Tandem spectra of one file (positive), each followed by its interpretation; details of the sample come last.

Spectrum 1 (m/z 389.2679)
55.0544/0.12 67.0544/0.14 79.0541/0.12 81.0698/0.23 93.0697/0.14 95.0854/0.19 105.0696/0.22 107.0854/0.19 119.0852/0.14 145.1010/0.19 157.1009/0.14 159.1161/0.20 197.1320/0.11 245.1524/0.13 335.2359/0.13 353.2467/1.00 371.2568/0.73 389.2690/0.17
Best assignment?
Peaks explained: 371.2568 C24H35O3+, 353.2467 C24H33O2+, 159.1161 C12H15+, 145.1010 C11H13+, 105.0696 C8H9+, 81.0698 C6H9+. The ion is C24H37O4+. RT = 333 s

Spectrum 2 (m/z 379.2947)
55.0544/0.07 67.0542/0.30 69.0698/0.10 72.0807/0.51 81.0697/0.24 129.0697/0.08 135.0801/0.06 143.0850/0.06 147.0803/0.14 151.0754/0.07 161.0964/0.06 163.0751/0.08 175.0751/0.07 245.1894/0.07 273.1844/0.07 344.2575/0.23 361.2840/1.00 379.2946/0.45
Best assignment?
Peaks explained: 361.2840 C22H37N2O2+, 72.0807 C4H10N+. Best ion formula, uncertain: C22H39N2O3+. RT = 337 s

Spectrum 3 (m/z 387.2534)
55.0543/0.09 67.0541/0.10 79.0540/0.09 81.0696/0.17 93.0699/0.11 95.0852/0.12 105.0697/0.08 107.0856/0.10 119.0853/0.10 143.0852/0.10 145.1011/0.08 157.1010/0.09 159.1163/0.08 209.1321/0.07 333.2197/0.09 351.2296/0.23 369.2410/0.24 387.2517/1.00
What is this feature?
The ion is C24H35O4+. RT = 337 s.
Possible structures (probability): 0.06 CC(CCC(=O)O)C1CCC2=C3C(=CC(O)C21C)C1(C)CCC(O)CC1CC3O as [M+H-H2O]+; 0.06 3,12-Dioxo-5beta-chol-14-en-24-oic Acid, CC(CCC(=O)O)C1CC=C2C3CCC4CC(=O)CCC4(C)C3CC(=O)C21C as [M+H]+; 0.04 3alpha,12alpha-Dihydroxy-6-oxo-5beta-chol-7-en-24-oic Acid, CC(CCC(=O)O)C1CCC2C3=CC(=O)C4CC(O)CCC4(C)C3CC(O)C21C as [M+H-H2O]+; 0.84 other

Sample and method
Organism or sample type: Mus musculus
Instrument: Q Exactive
This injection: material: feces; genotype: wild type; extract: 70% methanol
Data set: BAAT knockout mouse metabolome
